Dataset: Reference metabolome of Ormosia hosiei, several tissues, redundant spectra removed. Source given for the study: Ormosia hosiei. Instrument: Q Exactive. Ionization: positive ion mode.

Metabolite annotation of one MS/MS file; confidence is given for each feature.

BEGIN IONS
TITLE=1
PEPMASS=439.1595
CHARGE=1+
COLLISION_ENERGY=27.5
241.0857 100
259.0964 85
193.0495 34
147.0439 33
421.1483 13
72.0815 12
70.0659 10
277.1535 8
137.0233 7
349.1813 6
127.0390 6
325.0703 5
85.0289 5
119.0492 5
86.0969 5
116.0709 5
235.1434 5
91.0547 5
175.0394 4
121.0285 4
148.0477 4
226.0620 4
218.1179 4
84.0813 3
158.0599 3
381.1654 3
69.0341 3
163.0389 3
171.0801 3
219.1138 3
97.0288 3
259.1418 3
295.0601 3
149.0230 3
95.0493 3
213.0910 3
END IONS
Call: Likely formula C21H26O10 ([M+H]+, ion C21H27O10+). (p = 0.99).
Peaks: 421.1483 C21H25O9+ loss of H2O; 325.0703 C18H13O6+ loss of C3H14O4; 259.0964 C15H15O4+ loss of C6H12O6; 241.0857 C15H13O3+ loss of C6H14O7; 193.0495 C10H9O4+; 147.0439 C9H7O2+; 137.0233 C7H5O3+; 127.0390 C6H7O3+; 119.0492 C8H7O+; 91.0547 C7H7+; 85.0289 C4H5O2+

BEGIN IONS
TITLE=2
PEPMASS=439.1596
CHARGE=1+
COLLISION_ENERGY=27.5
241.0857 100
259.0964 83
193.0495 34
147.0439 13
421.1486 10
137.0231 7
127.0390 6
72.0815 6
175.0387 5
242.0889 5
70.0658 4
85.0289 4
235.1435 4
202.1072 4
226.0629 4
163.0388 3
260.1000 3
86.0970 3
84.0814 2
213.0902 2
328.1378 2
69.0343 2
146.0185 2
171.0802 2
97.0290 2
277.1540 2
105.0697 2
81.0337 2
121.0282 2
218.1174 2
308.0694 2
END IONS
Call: Likely formula C21H26O10 ([M+H]+, ion C21H27O10+). (p = 0.99).
Peaks: 421.1486 C21H25O9+ loss of H2O; 259.0964 C15H15O4+ loss of C6H12O6; 241.0857 C15H13O3+ loss of C6H14O7; 193.0495 C10H9O4+; 175.0387 C10H7O3+; 147.0439 C9H7O2+; 137.0231 C7H5O3+; 127.0390 C6H7O3+; 85.0289 C4H5O2+

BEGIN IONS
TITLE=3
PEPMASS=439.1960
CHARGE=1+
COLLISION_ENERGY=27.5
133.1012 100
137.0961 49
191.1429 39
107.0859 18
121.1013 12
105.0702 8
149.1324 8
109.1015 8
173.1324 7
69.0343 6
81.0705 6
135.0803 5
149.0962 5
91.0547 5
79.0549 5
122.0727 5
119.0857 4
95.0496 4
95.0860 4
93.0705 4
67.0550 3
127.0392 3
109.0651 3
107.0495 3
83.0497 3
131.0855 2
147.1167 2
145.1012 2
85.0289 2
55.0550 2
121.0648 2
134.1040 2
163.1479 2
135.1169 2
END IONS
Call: The ion is C22H31O9+. (p = 0.94).
Peaks: 191.1429 C13H19O+; 173.1324 C13H17+; 149.1324 C11H17+; 149.0962 C10H13O+; 137.0961 C9H13O+; 135.0803 C9H11O+; 133.1012 C10H13+; 121.1013 C9H13+; 119.0857 C9H11+; 109.1015 C8H13+; 107.0859 C8H11+; 105.0702 C8H9+; 95.0496 C6H7O+; 91.0547 C7H7+; 81.0705 C6H9+; 79.0549 C6H7+; 69.0343 C4H5O+

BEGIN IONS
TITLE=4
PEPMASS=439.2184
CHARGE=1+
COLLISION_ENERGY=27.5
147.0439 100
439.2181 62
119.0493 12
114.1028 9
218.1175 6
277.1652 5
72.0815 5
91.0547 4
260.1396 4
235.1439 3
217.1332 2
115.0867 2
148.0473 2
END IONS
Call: Likely formula C20H30N4O7 ([M+H]+, ion C20H31N4O7+). Likely class: Organooxygen compounds. (p = 0.97).
Peaks: 439.2181 C20H31N4O7+ (precursor); 218.1175 C13H16NO2+; 147.0439 C9H7O2+; 119.0493 C8H7O+; 114.1028 C5H12N3+; 72.0815 C4H10N+
Candidates for C20H30N4O7 [M+H]+, with the chance of each: 0.21 N=C(N)NCCCCNC(=O)C=Cc1ccc(OC2OC(CO)C(O)C(O)C2O)cc1 (in silico); 0.79 not listed

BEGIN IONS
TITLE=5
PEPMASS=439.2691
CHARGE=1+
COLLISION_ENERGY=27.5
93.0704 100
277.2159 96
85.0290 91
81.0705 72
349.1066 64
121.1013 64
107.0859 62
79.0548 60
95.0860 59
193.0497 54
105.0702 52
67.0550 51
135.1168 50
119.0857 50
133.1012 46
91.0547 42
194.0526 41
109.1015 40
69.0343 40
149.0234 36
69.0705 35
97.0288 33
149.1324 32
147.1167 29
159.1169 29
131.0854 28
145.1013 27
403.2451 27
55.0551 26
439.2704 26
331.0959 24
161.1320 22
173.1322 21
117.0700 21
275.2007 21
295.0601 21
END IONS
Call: Likely formula C24H38O7 ([M+H]+, ion C24H39O7+). (p = 0.81).
Peaks: 439.2704 C24H39O7+ (precursor); 277.2159 C18H29O2+ loss of C6H10O5; 275.2007 C18H27O2+ loss of C6H12O5; 193.0497 C10H9O4+; 173.1322 C13H17+; 161.1320 C12H17+; 159.1169 C12H15+; 149.1324 C11H17+; 149.0234 C8H5O3+; 147.1167 C11H15+; 145.1013 C11H13+; 135.1168 C10H15+; 133.1012 C10H13+; 131.0854 C10H11+; 121.1013 C9H13+; 119.0857 C9H11+; 117.0700 C9H9+; 109.1015 C8H13+; 107.0859 C8H11+; 105.0702 C8H9+; 97.0288 C5H5O2+; 95.0860 C7H11+; 93.0704 C7H9+; 91.0547 C7H7+; 85.0290 C4H5O2+; 81.0705 C6H9+; 79.0548 C6H7+; 69.0705 C5H9+; 69.0343 C4H5O+; 67.0550 C5H7+; 55.0551 C4H7+

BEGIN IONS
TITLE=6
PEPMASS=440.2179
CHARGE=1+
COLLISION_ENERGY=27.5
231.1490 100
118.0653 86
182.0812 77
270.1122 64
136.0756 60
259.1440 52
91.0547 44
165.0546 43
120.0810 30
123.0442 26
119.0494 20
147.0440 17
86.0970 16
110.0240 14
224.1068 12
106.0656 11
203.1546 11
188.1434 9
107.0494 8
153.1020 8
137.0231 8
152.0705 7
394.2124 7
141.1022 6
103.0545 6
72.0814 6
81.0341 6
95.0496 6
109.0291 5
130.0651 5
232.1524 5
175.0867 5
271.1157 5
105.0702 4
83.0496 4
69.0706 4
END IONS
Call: C24H30N3O5+ fits the precursor and fragments; [M+H]+ of C24H29N3O5. Structure not assigned.
Peaks: 394.2124 C23H28N3O3+ loss of CH2O2; 270.1122 C16H16NO3+ loss of C8H14N2O2; 259.1440 C15H19N2O2+ loss of C9H11NO3; 231.1490 C14H19N2O+; 224.1068 C15H14NO+; 203.1546 C13H19N2+; 188.1434 C13H18N+; 182.0812 C9H12NO3+; 175.0867 C10H11N2O+; 165.0546 C9H9O3+; 153.1020 C8H13N2O+; 152.0705 C8H10NO2+; 147.0440 C9H7O2+; 141.1022 C7H13N2O+; 137.0231 C7H5O3+; 136.0756 C8H10NO+; 130.0651 C9H8N+; 123.0442 C7H7O2+; 120.0810 C8H10N+; 119.0494 C8H7O+; 118.0653 C8H8N+; 110.0240 C5H4NO2+; 109.0291 C6H5O2+; 107.0494 C7H7O+; 106.0656 C7H8N+; 105.0702 C8H9+; 103.0545 C8H7+; 95.0496 C6H7O+; 91.0547 C7H7+; 86.0970 C5H12N+; 83.0496 C5H7O+; 81.0341 C5H5O+; 72.0814 C4H10N+

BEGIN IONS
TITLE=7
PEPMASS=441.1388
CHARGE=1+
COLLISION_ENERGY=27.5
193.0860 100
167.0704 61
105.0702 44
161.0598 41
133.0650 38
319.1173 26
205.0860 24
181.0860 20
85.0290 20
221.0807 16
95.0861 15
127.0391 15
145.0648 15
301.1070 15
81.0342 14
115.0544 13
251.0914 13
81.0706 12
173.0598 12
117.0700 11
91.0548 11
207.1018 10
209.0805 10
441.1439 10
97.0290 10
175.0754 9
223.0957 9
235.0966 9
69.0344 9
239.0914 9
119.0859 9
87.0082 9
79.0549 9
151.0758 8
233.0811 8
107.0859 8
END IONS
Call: The ion is C20H25O11+. (p = 0.98).
Peaks: 441.1439 C20H25O11+ (precursor); 319.1173 C17H19O6+ loss of C3H6O5; 301.1070 C17H17O5+ loss of C3H8O6; 251.0914 C13H15O5+ loss of C7H10O6; 239.0914 C12H15O5+; 235.0966 C13H15O4+; 233.0811 C13H13O4+; 223.0957 C12H15O4+; 221.0807 C12H13O4+; 209.0805 C11H13O4+; 207.1018 C12H15O3+; 205.0860 C12H13O3+; 193.0860 C11H13O3+; 181.0860 C10H13O3+; 175.0754 C11H11O2+; 173.0598 C11H9O2+; 167.0704 C9H11O3+; 161.0598 C10H9O2+; 151.0758 C9H11O2+; 145.0648 C10H9O+; 133.0650 C9H9O+; 127.0391 C6H7O3+; 119.0859 C9H11+; 117.0700 C9H9+; 115.0544 C9H7+; 107.0859 C8H11+; 105.0702 C8H9+; 97.0290 C5H5O2+; 95.0861 C7H11+; 91.0548 C7H7+; 87.0082 C3H3O3+; 85.0290 C4H5O2+; 81.0706 C6H9+; 81.0342 C5H5O+; 79.0549 C6H7+; 69.0344 C4H5O+

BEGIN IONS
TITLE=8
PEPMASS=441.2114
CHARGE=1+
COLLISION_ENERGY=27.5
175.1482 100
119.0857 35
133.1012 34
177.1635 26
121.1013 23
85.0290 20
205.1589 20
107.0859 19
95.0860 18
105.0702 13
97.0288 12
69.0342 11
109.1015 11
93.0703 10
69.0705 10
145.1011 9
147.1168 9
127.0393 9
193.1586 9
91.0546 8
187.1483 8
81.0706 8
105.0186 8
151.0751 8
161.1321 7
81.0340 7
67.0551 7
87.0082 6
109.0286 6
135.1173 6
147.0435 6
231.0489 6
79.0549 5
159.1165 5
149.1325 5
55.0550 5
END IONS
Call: The ion is C22H33O9+. (p = 0.97).
Peaks: 205.1589 C14H21O+; 193.1586 C13H21O+; 187.1483 C14H19+; 177.1635 C13H21+; 175.1482 C13H19+; 161.1321 C12H17+; 159.1165 C12H15+; 151.0751 C9H11O2+; 149.1325 C11H17+; 147.1168 C11H15+; 147.0435 C9H7O2+; 145.1011 C11H13+; 135.1173 C10H15+; 133.1012 C10H13+; 127.0393 C6H7O3+; 121.1013 C9H13+; 119.0857 C9H11+; 109.1015 C8H13+; 109.0286 C6H5O2+; 107.0859 C8H11+; 105.0702 C8H9+; 105.0186 C3H5O4+; 97.0288 C5H5O2+; 95.0860 C7H11+; 93.0703 C7H9+; 91.0546 C7H7+; 87.0082 C3H3O3+; 85.0290 C4H5O2+; 81.0706 C6H9+; 81.0340 C5H5O+; 79.0549 C6H7+; 69.0705 C5H9+; 69.0342 C4H5O+; 67.0551 C5H7+; 55.0550 C4H7+

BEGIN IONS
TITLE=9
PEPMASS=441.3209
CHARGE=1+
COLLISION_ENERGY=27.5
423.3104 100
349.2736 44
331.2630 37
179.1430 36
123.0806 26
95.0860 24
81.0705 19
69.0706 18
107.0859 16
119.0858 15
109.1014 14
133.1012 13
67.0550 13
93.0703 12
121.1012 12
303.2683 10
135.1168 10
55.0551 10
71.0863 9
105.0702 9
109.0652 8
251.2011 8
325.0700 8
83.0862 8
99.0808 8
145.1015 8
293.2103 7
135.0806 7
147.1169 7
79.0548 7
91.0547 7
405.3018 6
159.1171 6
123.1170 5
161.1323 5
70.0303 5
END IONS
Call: Likely formula C25H44O6 ([M+H]+, ion C25H45O6+). (p = 0.94).
Peaks: 423.3104 C25H43O5+ loss of H2O; 405.3018 C25H41O4+ loss of 2 H2O; 349.2736 C22H37O3+ loss of C3H8O3; 331.2630 C22H35O2+ loss of C3H10O4; 303.2683 C21H35O+ loss of C4H10O5; 293.2103 C18H29O3+ loss of C7H16O3; 251.2011 C16H27O2+ loss of C9H18O4; 179.1430 C12H19O+; 161.1323 C12H17+; 159.1171 C12H15+; 147.1169 C11H15+; 145.1015 C11H13+; 135.1168 C10H15+; 135.0806 C9H11O+; 133.1012 C10H13+; 123.1170 C9H15+; 123.0806 C8H11O+; 121.1012 C9H13+; 119.0858 C9H11+; 109.1014 C8H13+; 109.0652 C7H9O+; 107.0859 C8H11+; 105.0702 C8H9+; 99.0808 C6H11O+; 95.0860 C7H11+; 93.0703 C7H9+; 91.0547 C7H7+; 83.0862 C6H11+; 81.0705 C6H9+; 79.0548 C6H7+; 71.0863 C5H11+; 69.0706 C5H9+; 67.0550 C5H7+; 55.0551 C4H7+
Candidates for C25H44O6 [M+H]+, with the chance of each: 0.11 2,3-dihydroxypropyl (Z)-9,10-diacetyloctadec-9-enoate, CCCCCCCCC(C(C)=O)=C(CCCCCCCC(=O)OCC(O)CO)C(C)=O; 0.89 not listed

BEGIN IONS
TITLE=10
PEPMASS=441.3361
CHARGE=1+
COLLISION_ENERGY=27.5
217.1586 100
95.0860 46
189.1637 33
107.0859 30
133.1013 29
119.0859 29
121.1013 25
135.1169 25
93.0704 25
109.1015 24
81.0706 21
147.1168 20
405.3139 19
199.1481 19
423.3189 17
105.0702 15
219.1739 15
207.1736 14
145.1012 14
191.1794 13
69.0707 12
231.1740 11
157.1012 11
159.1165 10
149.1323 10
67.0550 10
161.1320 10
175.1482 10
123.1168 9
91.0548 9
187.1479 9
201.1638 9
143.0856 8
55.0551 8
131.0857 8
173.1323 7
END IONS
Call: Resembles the [M+H-H2O]+ spectrum of Asiatic Acid (CC1CCC2(C(=O)O)CCC3(C)C(=CCC4C5(C)CC(O)C(O)C(C)(CO)C5CCC43C)C2C1C, m/z 471.3469); the precursor differs by -CH2O. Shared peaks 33, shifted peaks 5. That gives C29H45O3+. The link is tentative.
Peaks: 231.1740 C16H23O+; 219.1739 C15H23O+; 217.1586 C15H21O+; 201.1638 C15H21+; 199.1481 C15H19+; 191.1794 C14H23+; 189.1637 C14H21+; 187.1479 C14H19+; 175.1482 C13H19+; 173.1323 C13H17+; 161.1320 C12H17+; 159.1165 C12H15+; 157.1012 C12H13+; 149.1323 C11H17+; 147.1168 C11H15+; 145.1012 C11H13+; 143.0856 C11H11+; 135.1169 C10H15+; 133.1013 C10H13+; 131.0857 C10H11+; 121.1013 C9H13+; 119.0859 C9H11+; 109.1015 C8H13+; 107.0859 C8H11+; 105.0702 C8H9+; 95.0860 C7H11+; 93.0704 C7H9+; 91.0548 C7H7+; 81.0706 C6H9+; 69.0707 C5H9+; 67.0550 C5H7+; 55.0551 C4H7+

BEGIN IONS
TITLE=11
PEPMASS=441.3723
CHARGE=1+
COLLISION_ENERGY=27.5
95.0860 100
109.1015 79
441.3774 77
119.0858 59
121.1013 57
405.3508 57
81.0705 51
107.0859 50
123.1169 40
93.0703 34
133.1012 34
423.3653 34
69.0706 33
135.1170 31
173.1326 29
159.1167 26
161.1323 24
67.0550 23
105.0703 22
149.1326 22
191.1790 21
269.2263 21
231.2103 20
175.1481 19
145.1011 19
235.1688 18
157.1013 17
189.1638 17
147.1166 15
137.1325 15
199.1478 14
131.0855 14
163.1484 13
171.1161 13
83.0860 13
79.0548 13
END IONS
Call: [M+H-2H2O]+, C30H52O4, CC(C)=CCCC(C)(O)C1CCC2(C)C1C(O)CC1C3(C)CCC(O)C(C)(C)C3C(O)CC12C, Protopanaxatriol [level 2]. (Lipids and lipid-like molecules > Prenol lipids).
Peaks: 441.3774 C30H49O2+ (precursor); 199.1478 C15H19+; 189.1638 C14H21+; 175.1481 C13H19+; 173.1326 C13H17+; 171.1161 C13H15+; 163.1484 C12H19+; 161.1323 C12H17+; 159.1167 C12H15+; 157.1013 C12H13+; 149.1326 C11H17+; 147.1166 C11H15+; 145.1011 C11H13+; 135.1170 C10H15+; 133.1012 C10H13+; 131.0855 C10H11+; 123.1169 C9H15+; 121.1013 C9H13+; 119.0858 C9H11+; 109.1015 C8H13+; 107.0859 C8H11+; 105.0703 C8H9+; 95.0860 C7H11+; 93.0703 C7H9+; 83.0860 C6H11+; 81.0705 C6H9+; 79.0548 C6H7+; 69.0706 C5H9+; 67.0550 C5H7+

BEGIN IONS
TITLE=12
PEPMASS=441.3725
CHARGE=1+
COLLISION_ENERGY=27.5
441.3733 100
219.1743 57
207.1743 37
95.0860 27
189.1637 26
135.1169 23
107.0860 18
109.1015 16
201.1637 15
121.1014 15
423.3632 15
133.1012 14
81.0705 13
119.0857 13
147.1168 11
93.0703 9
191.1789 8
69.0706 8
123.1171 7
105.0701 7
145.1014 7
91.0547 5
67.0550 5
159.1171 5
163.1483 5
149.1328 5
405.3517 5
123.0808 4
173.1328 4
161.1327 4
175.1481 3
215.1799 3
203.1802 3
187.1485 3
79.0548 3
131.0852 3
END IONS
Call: The ion is C30H49O2+. (p = 1.00).
Peaks: 441.3733 C30H49O2+ (precursor); 423.3632 C30H47O+ loss of H2O; 405.3517 C30H45+ loss of 2 H2O; 219.1743 C15H23O+; 215.1799 C16H23+; 207.1743 C14H23O+; 203.1802 C15H23+; 201.1637 C15H21+; 191.1789 C14H23+; 189.1637 C14H21+; 187.1485 C14H19+; 175.1481 C13H19+; 173.1328 C13H17+; 163.1483 C12H19+; 161.1327 C12H17+; 159.1171 C12H15+; 149.1328 C11H17+; 147.1168 C11H15+; 145.1014 C11H13+; 135.1169 C10H15+; 133.1012 C10H13+; 131.0852 C10H11+; 123.1171 C9H15+; 123.0808 C8H11O+; 121.1014 C9H13+; 119.0857 C9H11+; 109.1015 C8H13+; 107.0860 C8H11+; 105.0701 C8H9+; 95.0860 C7H11+; 93.0703 C7H9+; 91.0547 C7H7+; 81.0705 C6H9+; 79.0548 C6H7+; 69.0706 C5H9+; 67.0550 C5H7+

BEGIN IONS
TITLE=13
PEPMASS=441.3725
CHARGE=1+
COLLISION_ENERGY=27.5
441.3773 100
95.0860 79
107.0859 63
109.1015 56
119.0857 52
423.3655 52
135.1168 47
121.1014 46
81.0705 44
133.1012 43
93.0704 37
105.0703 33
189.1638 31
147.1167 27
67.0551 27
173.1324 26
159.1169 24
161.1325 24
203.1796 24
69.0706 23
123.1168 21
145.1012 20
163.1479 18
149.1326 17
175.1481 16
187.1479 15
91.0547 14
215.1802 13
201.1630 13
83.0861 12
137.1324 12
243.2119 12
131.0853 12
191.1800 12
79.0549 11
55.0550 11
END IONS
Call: Putatively Protopanaxatriol (C30H52O4, [M+H-2H2O]+): CC(C)=CCCC(C)(O)C1CCC2(C)C1C(O)CC1C3(C)CCC(O)C(C)(C)C3C(O)CC12C. Belongs to Lipids and lipid-like molecules > Prenol lipids.
Peaks: 441.3773 C30H49O2+ (precursor); 243.2119 C18H27+ loss of C12H22O2; 215.1802 C16H23+; 203.1796 C15H23+; 201.1630 C15H21+; 191.1800 C14H23+; 189.1638 C14H21+; 187.1479 C14H19+; 175.1481 C13H19+; 173.1324 C13H17+; 163.1479 C12H19+; 161.1325 C12H17+; 159.1169 C12H15+; 149.1326 C11H17+; 147.1167 C11H15+; 145.1012 C11H13+; 135.1168 C10H15+; 133.1012 C10H13+; 131.0853 C10H11+; 123.1168 C9H15+; 121.1014 C9H13+; 119.0857 C9H11+; 109.1015 C8H13+; 107.0859 C8H11+; 105.0703 C8H9+; 95.0860 C7H11+; 93.0704 C7H9+; 91.0547 C7H7+; 83.0861 C6H11+; 81.0705 C6H9+; 79.0549 C6H7+; 69.0706 C5H9+; 67.0551 C5H7+; 55.0550 C4H7+

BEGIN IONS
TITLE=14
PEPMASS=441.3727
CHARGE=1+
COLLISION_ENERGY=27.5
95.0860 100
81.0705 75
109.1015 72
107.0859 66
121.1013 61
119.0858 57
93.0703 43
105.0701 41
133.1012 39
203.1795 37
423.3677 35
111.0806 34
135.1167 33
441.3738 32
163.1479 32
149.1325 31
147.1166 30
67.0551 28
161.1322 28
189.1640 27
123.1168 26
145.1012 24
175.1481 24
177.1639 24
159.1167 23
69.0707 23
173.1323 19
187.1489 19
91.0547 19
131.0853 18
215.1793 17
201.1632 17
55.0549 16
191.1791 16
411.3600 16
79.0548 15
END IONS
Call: The ion is C30H49O2+. Likely class: Prenol lipids. (p = 1.00).
Peaks: 441.3738 C30H49O2+ (precursor); 215.1793 C16H23+; 203.1795 C15H23+; 201.1632 C15H21+; 191.1791 C14H23+; 189.1640 C14H21+; 187.1489 C14H19+; 177.1639 C13H21+; 175.1481 C13H19+; 173.1323 C13H17+; 163.1479 C12H19+; 161.1322 C12H17+; 159.1167 C12H15+; 149.1325 C11H17+; 147.1166 C11H15+; 145.1012 C11H13+; 135.1167 C10H15+; 133.1012 C10H13+; 131.0853 C10H11+; 123.1168 C9H15+; 121.1013 C9H13+; 119.0858 C9H11+; 111.0806 C7H11O+; 109.1015 C8H13+; 107.0859 C8H11+; 105.0701 C8H9+; 95.0860 C7H11+; 93.0703 C7H9+; 91.0547 C7H7+; 81.0705 C6H9+; 79.0548 C6H7+; 69.0707 C5H9+; 67.0551 C5H7+; 55.0549 C4H7+

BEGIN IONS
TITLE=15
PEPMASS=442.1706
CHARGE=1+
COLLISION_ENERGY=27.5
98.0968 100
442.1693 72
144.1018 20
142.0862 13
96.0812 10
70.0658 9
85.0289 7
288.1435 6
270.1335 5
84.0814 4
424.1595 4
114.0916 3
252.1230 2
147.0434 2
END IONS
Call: The ion is best explained as C20H28NO10+.
Peaks: 442.1693 C20H28NO10+ (precursor); 288.1435 C13H22NO6+ loss of C7H6O4; 270.1335 C13H20NO5+ loss of C7H8O5; 144.1018 C7H14NO2+; 142.0862 C7H12NO2+; 98.0968 C6H12N+; 96.0812 C6H10N+; 85.0289 C4H5O2+; 84.0814 C5H10N+; 70.0658 C4H8N+

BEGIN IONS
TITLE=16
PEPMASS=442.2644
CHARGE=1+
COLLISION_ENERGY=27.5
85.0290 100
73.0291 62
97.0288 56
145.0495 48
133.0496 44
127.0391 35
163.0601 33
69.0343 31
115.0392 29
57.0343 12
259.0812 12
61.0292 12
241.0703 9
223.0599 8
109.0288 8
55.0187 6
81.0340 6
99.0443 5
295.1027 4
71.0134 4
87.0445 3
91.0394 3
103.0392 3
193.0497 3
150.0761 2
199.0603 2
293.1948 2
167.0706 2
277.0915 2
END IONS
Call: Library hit: 2-octoxy-6-[[(2S,3R,4S,5R)-3,4,5-trihydroxyoxan-2-yl]oxymethyl]oxane-3,4,5-triol; C19H36O10; [M+NH4]+; CCCCCCCCOC1OC(COC2OCC(O)C(O)C2O)C(O)C(O)C1O. Isomers are not excluded. Compound class: Lipids and lipid-like molecules > Fatty Acyls.
Peaks: 241.0703 C11H13O6+; 223.0599 C11H11O5+; 199.0603 C9H11O5+; 193.0497 C10H9O4+; 163.0601 C6H11O5+; 150.0761 C5H12NO4+; 145.0495 C6H9O4+; 133.0496 C5H9O4+; 127.0391 C6H7O3+; 115.0392 C5H7O3+; 109.0288 C6H5O2+; 103.0392 C4H7O3+; 99.0443 C5H7O2+; 97.0288 C5H5O2+; 91.0394 C3H7O3+; 87.0445 C4H7O2+; 85.0290 C4H5O2+; 81.0340 C5H5O+; 73.0291 C3H5O2+; 69.0343 C4H5O+; 61.0292 C2H5O2+; 57.0343 C3H5O+; 55.0187 C3H3O+

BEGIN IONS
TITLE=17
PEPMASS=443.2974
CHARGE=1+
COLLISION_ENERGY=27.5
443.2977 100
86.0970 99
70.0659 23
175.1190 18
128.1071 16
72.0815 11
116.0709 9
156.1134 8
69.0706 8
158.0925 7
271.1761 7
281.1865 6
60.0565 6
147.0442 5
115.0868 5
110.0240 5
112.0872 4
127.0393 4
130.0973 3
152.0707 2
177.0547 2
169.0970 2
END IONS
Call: Likely formula C20H38N6O5 ([M+H]+, ion C20H39N6O5+). (p = 0.97).
Peaks: 443.2977 C20H39N6O5+ (precursor); 281.1865 C15H25N2O3+ loss of C5H14N4O2; 271.1761 C12H23N4O3+ loss of C8H16N2O2; 175.1190 C6H15N4O2+; 158.0925 C6H12N3O2+; 156.1134 C7H14N3O+; 147.0442 C9H7O2+; 128.1071 C7H14NO+; 116.0709 C5H10NO2+; 115.0868 C5H11N2O+; 112.0872 C5H10N3+; 110.0240 C5H4NO2+; 86.0970 C5H12N+; 72.0815 C4H10N+; 70.0659 C4H8N+; 69.0706 C5H9+
Candidates for C20H38N6O5 [M+H]+, with the chance of each: 0.30 Leupeptin acid, CC(=O)NC(CC(C)C)C(=O)NC(CC(C)C)C(=O)NC(CCCN=C(N)N)C(=O)O; 0.70 not listed

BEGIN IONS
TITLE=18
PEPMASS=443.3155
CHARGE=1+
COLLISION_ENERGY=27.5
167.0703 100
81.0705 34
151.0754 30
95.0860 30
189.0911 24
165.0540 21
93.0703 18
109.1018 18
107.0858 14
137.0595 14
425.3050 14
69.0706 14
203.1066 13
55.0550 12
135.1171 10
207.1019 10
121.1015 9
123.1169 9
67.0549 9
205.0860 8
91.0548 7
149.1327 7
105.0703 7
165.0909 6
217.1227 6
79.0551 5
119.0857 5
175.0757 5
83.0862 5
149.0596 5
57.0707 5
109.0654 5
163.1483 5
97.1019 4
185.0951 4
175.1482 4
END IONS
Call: The ion is C28H43O4+. Likely class: Prenol lipids. (p = 1.00).
Peaks: 425.3050 C28H41O3+ loss of H2O; 217.1227 C14H17O2+; 207.1019 C12H15O3+; 205.0860 C12H13O3+; 203.1066 C13H15O2+; 189.0911 C12H13O2+; 175.1482 C13H19+; 175.0757 C11H11O2+; 167.0703 C9H11O3+; 165.0909 C10H13O2+; 165.0540 C9H9O3+; 163.1483 C12H19+; 151.0754 C9H11O2+; 149.1327 C11H17+; 149.0596 C9H9O2+; 137.0595 C8H9O2+; 135.1171 C10H15+; 123.1169 C9H15+; 121.1015 C9H13+; 119.0857 C9H11+; 109.1018 C8H13+; 109.0654 C7H9O+; 107.0858 C8H11+; 105.0703 C8H9+; 97.1019 C7H13+; 95.0860 C7H11+; 93.0703 C7H9+; 91.0548 C7H7+; 83.0862 C6H11+; 81.0705 C6H9+; 79.0551 C6H7+; 69.0706 C5H9+; 67.0549 C5H7+; 57.0707 C4H9+; 55.0550 C4H7+
